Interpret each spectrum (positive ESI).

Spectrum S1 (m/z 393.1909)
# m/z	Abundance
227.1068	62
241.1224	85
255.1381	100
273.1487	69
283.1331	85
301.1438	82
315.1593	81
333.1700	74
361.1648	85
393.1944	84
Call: No confident match or formula. Retention time: 8.8 min.

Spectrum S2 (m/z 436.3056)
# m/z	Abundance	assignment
81.0705	52	C6H9+
84.0814	100	C5H10N+
93.0704	35	C7H9+
95.0862	51	C7H11+
109.1016	52	C8H13+
133.1014	39	C10H13+
184.0971	83	C9H14NO3+
327.1961	37
386.2720	37
418.2956	98	C25H40NO4+ loss of H2O
Call: The ion is C25H42NO5+. Confidence 0.99. Retention time: 10.8 min.

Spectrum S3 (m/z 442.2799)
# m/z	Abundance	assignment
91.0548	50	C7H7+
105.0703	66	C8H9+
109.1015	29	C8H13+
119.0858	62	C9H11+
133.0650	45	C9H9O+
133.1013	47	C10H13+
151.0756	30	C9H11O2+
175.1482	100	C13H19+
203.1431	55	C14H19O+
325.3291	53
Call: Ion C23H40NO7+, likely [M+NH4]+ of C23H36O7; structure open. Confidence 0.95. Retention time: 10.8 min.

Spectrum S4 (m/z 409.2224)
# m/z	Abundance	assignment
145.1013	42	C11H13+
187.1118	86	C13H15O+
219.1381	52	C14H19O2+
239.1431	25
253.1588	18
281.1536	29	C19H21O2+
299.1642	100	C19H23O3+
317.1741	25
331.1902	20
349.2018	21	C20H29O5+ loss of C2H4O2
Call: Ion C22H33O7+, likely [M+H]+ of C22H32O7; structure open. Confidence 0.97. Retention time: 10.0 min.

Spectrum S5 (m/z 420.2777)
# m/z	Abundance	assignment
81.0705	82	C6H9+
95.0861	100	C7H11+
109.1016	90	C8H13+
121.1011	25	C9H13+
123.1169	36	C9H15+
135.1172	28	C10H15+
215.1798	45	C16H23+
233.1902	40
265.2163	78	C17H29O2+
371.2228	32
Call: Ion C21H42NO5S+, likely [M+NH4]+ of C21H38O5S; structure open. Confidence 0.90. Retention time: 10.9 min.

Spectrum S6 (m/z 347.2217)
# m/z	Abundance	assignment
95.0861	28	C7H11+
133.1013	26	C10H13+
213.1275	23	C15H17O+
227.1431	25	C16H19O+
284.1940	32
287.1644	24	C18H23O3+ loss of C3H8O
287.2005	26	C19H27O2+ loss of C2H4O2
297.1853	32	C20H25O2+ loss of CH6O2
315.1958	77	C20H27O3+ loss of CH4O
347.2222	100	precursor
Call: The ion is C21H31O4+. Confidence 1.00. Retention time: 10.4 min.
Ranked candidates for C21H30O4 [M+H]+: 0.08 COC(=O)C1=CC23CC(C)CCC2C2(C)CCC(C(C)C)C(=O)C12O3; 0.03 Clerodermic acid methyl ester, COC(=O)C1=CCCC2C1(C)CCC(C)C2(C)CCC1=CC(=O)OC1; 0.89 not listed

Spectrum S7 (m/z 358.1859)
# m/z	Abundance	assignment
81.0705	31	C6H9+
109.0652	25	C7H9O+
141.0911	100	C8H13O2+
203.1068	24
231.1017	41	C14H15O3+
259.0966	89	C15H15O4+ loss of C2H13NO3
277.1072	26	C15H17O5+ loss of C2H11NO2
291.1229	50	C16H19O5+ loss of CH9NO2
309.1333	36	C16H21O6+ loss of CH7NO
323.1488	31
Call: Ion C17H28NO7+, likely [M+NH4]+ of C17H24O7; structure open. Confidence 0.91. Retention time: 8.7 min.

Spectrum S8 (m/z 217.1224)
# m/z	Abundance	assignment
91.0548	6	C7H7+
97.0289	27	C5H5O2+
105.0704	8	C8H9+
123.0443	11	C7H7O2+ loss of C7H10
133.1013	15	C10H13+ loss of C4H4O2
157.1013	15	C12H13+ loss of C2H4O2
174.0677	10	C11H10O2+•
187.0755	8	C12H11O2+ loss of C2H6
199.1120	6	C14H15O+ loss of H2O
217.1225	100	precursor
Call: The ion is C14H17O2+. Confidence 1.00. Retention time: 9.7 min.

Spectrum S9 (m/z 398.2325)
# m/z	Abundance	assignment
95.0861	24	C7H11+
109.1016	26	C8H13+
119.0858	19	C9H11+
121.1014	20	C9H13+
163.1482	26	C12H19+
164.0707	19	C9H10NO2+
191.1796	15	C14H23+
354.2429	54	C23H32NO2+ loss of CO2
380.2222	37	C24H30NO3+ loss of H2O
398.2329	100	precursor
Call: The ion is C24H32NO4+. Confidence 0.99. Retention time: 10.8 min.

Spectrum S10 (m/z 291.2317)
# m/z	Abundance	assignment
81.0704	28	C6H9+
93.0705	31	C7H9+
95.0861	28	C7H11+
107.0857	28	C8H11+
121.1014	42	C9H13+
135.1170	37	C10H15+
149.1326	35	C11H17+
163.1484	28	C12H19+
259.2054	24
291.2321	100	precursor
Call: The ion is C19H31O2+. Likely class: Fatty Acyls. Confidence 1.00. Retention time: 11.2 min.

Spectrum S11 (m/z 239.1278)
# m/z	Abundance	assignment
109.0652	4	C7H9O+
119.0858	8	C9H11+
137.0963	8	C9H13O+
161.1324	5	C12H17+ loss of CH2O4
165.0912	100	C10H13O2+ loss of C3H6O2
179.1068	11	C11H15O2+ loss of C2H4O2
179.1431	6
207.1019	17	C12H15O3+ loss of CH4O
207.1380	6
239.1269	13	precursor
Call: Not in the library, but it fragments like Methyl jasmonate (CCC=CCC1C(=O)CCC1CC(=O)OC) offset by +13.9793 = +O -H2. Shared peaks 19, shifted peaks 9. Ion C13H19O4+, neutral C13H18O4. The scaffold is a hypothesis. Retention time: 9.2 min.

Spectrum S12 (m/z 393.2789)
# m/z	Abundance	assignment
111.1173	15	C8H15+
173.0960	24	C12H13O+
183.1174	20	C14H15+
199.1117	35	C14H15O+
237.1279	36	C17H17O+
263.1421	16
265.1588	40	C19H21O+
281.1531	18
375.2685	23	C27H35O+ loss of H2O
393.2801	100	precursor
Call: The ion is C27H37O2+. Confidence 0.97. Retention time: 11.0 min.

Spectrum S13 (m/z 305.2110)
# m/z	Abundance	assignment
81.0706	16	C6H9+
95.0861	21	C7H11+
97.0651	17	C6H9O+
107.0860	17	C8H11+
109.1015	17	C8H13+
133.1014	18	C10H13+
147.1169	18	C11H15+
245.1899	42	C17H25O+ loss of C2H4O2
273.1851	100	C18H25O2+ loss of CH4O
305.2112	29	precursor
Call: The ion is C19H29O3+. Confidence 1.00. Retention time: 10.8 min.
Ranked candidates for C19H28O3 [M+H]+: 0.23 CCC=CC=C1C(=O)C=CC1CCCCCCCC(=O)OC; 0.77 not listed

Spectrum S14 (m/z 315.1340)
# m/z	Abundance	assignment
107.0858	2
135.0806	5	C9H11O+
145.1014	3
187.1121	3
205.1224	5	C13H17O2+
213.1022	5	C13H13N2O+
241.0973	100	C14H13N2O2+ loss of C3H6O2
265.1438	4
283.1078	37	C16H15N2O3+ loss of CH4O
315.1310	4
Call: Ion C17H19N2O4+, likely [M+H]+ of C17H18N2O4; structure open. Confidence 0.91. Retention time: 9.1 min.

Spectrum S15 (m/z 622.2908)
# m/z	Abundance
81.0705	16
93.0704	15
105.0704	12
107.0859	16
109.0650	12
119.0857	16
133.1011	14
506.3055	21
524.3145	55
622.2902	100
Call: Not annotated. Retention time: 10.2 min.

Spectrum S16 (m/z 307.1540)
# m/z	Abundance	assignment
105.0703	72	C8H9+
145.1013	44	C11H13+
159.1169	44	C12H15+
163.0754	90	C10H11O2+
173.0962	60	C12H13O+
187.1119	91	C13H15O+
215.1069	100	C14H15O2+ loss of C3H8O3
233.1174	56	C14H17O3+ loss of C3H6O2
247.1336	60	C15H19O3+ loss of C2H4O2
275.1285	67	C16H19O4+ loss of CH4O
Call: The ion is C17H23O5+. Confidence 1.00. Retention time: 9.8 min.

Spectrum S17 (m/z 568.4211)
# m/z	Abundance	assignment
93.0707	6	C7H9+
95.0862	10	C7H11+
107.0862	7	C8H11+
119.0857	6	C9H11+
121.1015	5	C9H13+
170.1177	11	C9H16NO2+
326.2333	9	C18H32NO4+
532.4022	10	C32H54NO5+ loss of 2 H2O
550.4111	27	C32H56NO6+ loss of H2O
568.4222	100	precursor
Call: The ion is C32H58NO7+. Confidence 0.97. Retention time: 9.0 min.

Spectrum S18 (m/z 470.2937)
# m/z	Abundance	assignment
87.0269	90	C4H7S+
91.0548	68	C7H7+
93.0704	66	C7H9+
115.0217	63	C5H7OS+
117.0703	100	C9H9+
119.0859	72	C9H11+
131.0858	92	C10H11+
145.1012	93	C11H13+
159.1169	69	C12H15+
173.1329	63	C13H17+
Call: Best ion formula, uncertain: C25H44NO5S+. Confidence 0.80. Retention time: 11.0 min.

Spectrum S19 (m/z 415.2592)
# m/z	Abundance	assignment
95.0861	6	C7H11+
109.1016	6	C8H13+
121.1015	5	C9H13+
163.1482	11	C12H19+
164.0708	7	C9H10NO2+
208.0603	5	C10H10NO4+
210.0760	5	C10H12NO4+
354.2428	24
380.2222	16	C24H30NO3+ loss of H2O + NH3
398.2329	100	C24H32NO4+ loss of NH3
Call: The ion is C24H35N2O4+. Confidence 1.00. Retention time: 10.8 min.

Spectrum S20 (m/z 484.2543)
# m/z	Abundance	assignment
107.0859	58	C8H11+
283.1331	61
297.1488	75
325.1436	65
343.1542	76
357.1700	79	C21H25O5+
375.1824	71	C21H27O6+
385.1644	63
403.1772	77	C22H27O7+ loss of C2H11NO2
435.2030	100	C23H31O8+ loss of CH7NO
Call: The ion is C24H38NO9+. Confidence 1.00. Retention time: 9.6 min.

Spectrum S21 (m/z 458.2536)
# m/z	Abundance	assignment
89.0603	26
95.0861	31	C7H11+
109.1016	35	C8H13+
121.0651	37	C8H9O+
149.1326	24	C11H17+
222.0398	77	C10H8NO5+
236.0555	83	C11H10NO5+
315.1805	31	C16H27O6+
426.2266	28
440.2433	100	C26H34NO5+ loss of H2O
Call: The ion is C26H36NO6+. Confidence 0.99. Retention time: 10.7 min.

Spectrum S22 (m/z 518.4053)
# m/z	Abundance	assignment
81.0704	2
86.0971	3
93.0702	1
95.0860	2
104.1074	85	C5H14NO+
107.0859	2
109.1017	1
132.1020	16	C6H14NO2+
145.1011	1
518.4055	100	precursor
Call: The ion is C28H56NO7+. Confidence 0.98. Retention time: 10.7 min.

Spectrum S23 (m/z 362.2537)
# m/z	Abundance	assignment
101.0602	21	C5H9O2+
111.0445	100	C6H7O2+
115.0757	47	C6H11O2+
129.0549	61	C6H9O3+
129.0912	17	C7H13O2+
135.1170	27	C10H15+
143.0705	52	C7H11O3+
153.1275	44	C10H17O+
161.0810	62	C7H13O4+
185.1538	29	C11H21O2+
Call: Ion C18H36NO6+, likely [M+NH4]+ of C18H32O6; structure open. Likely class: Fatty Acyls. Confidence 0.98. Retention time: 10.4 min.

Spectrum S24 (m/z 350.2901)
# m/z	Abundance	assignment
85.1018	19	C6H13+
87.0447	7	C4H7O2+
89.0603	65
103.0760	6	C5H11O2+
107.0704	8	C4H11O3+
117.0550	100	C5H9O3+
133.0862	13
151.0966	62	C6H15O4+
179.0914	21	C7H15O5+
333.3006	12
Call: Ion C18H40NO5+, likely [M+NH4]+ of C18H36O5; structure open. Likely class: Carboxylic acids and derivatives. Confidence 0.97. Retention time: 11.0 min.
Ranked candidates for C18H36O5 [M+NH4]+: 0.08 CCCCCCCCCCCOCCOCCOCC(=O)OC (in silico); 0.04 CCCCCCCCCCCOCCOCCOCCOC=O (in silico); 0.88 not listed

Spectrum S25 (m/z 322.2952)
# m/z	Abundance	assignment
85.1017	23	C6H13+
89.0603	100
121.1018	12	C9H13+
133.0862	26
151.0965	76	C6H15O4+
245.1891	25
273.1862	16
280.1620	11
305.2118	15
305.2706	24	C17H37O4+ loss of NH3
Call: Ion C17H40NO4+, likely [M+NH4]+ of C17H36O4; structure open. Likely class: Organooxygen compounds. Confidence 0.93. Retention time: 10.7 min.
Ranked candidates for C17H36O4 [M+NH4]+: 0.47 2-[2-(2-undecoxyethoxy)ethoxy]ethanol, CCCCCCCCCCCOCCOCCOCCO; 0.53 not listed

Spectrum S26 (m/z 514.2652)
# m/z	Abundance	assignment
154.1228	100	C9H16NO+
313.1435	36
327.1597	40
355.1542	40
373.1648	52
387.1810	38	C22H27O6+
405.1939	42
433.1876	51	C23H29O8+ loss of C2H11NO2
447.1970	36
465.2176	53
Call: The ion is C25H40NO10+. Confidence 0.99. Retention time: 9.6 min.

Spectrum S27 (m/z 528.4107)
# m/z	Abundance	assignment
81.0705	22	C6H9+
85.1018	24	C6H13+
89.0603	100	C4H9O2+
93.0703	13	C7H9+
95.0860	23	C7H11+
107.0859	12	C8H11+
109.1015	12	C8H13+
133.0861	58	C6H13O3+
177.1127	18	C8H17O4+
490.3524	17
Call: Ion C26H58NO9+, likely [M+NH4]+ of C26H54O9; structure open. Likely class: Organooxygen compounds. Confidence 0.93. Retention time: 10.3 min.
Ranked candidates for C26H54O9 [M+NH4]+: 0.46 CCCCCCCCCCOCCOCCOCCOCCOCCOCCOCCOCCO; 0.05 CC(C)CCCCCCCOCCOCCOCCOCCOCCOCCOCCOCCO; 0.49 not listed

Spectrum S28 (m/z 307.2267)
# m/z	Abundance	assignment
107.0859	14	C8H11+
109.1015	9	C8H13+
121.1015	11	C9H13+
135.1171	9	C10H15+
163.1118	17	C11H15O+
191.1432	9	C13H19O+
247.2057	23	C17H27O+ loss of C2H4O2
257.1898	12
275.2006	100	C18H27O2+ loss of CH4O
307.2296	23	precursor
Call: Ion C19H31O3+, likely [M+H]+ of C19H30O3; structure open. Confidence 0.91. Retention time: 10.6 min.

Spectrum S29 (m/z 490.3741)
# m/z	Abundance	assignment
81.0705	2
86.0971	3
95.0860	2
104.1074	80	C5H14NO+
109.1015	1
119.0858	1
132.1021	16	C6H14NO2+
299.2581	1
327.2542	1
490.3739	100	precursor
Call: The ion is C26H52NO7+. Confidence 0.99. Retention time: 10.3 min.

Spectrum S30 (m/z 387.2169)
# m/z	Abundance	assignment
107.0860	23	C8H11+
119.0858	27	C9H11+
133.1013	100	C10H13+
157.1013	37	C12H13+
171.1168	27	C13H15+
199.1122	26	C14H15O+
225.1642	24	C17H21+
327.1962	22	C21H27O3+ loss of C2H4O2
341.2107	34
387.2113	30
Call: The ion is C23H31O5+. Confidence 0.98. Retention time: 10.6 min.

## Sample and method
Source given for the study: environmental samples
Mass spectrometer: Q Exactive
Setting: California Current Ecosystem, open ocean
Extract: solid-phase extraction, PPL cartridge
Material: seawater dissolved organic matter
Data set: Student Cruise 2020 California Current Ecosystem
Keywords: DOM, Ocean, CCE
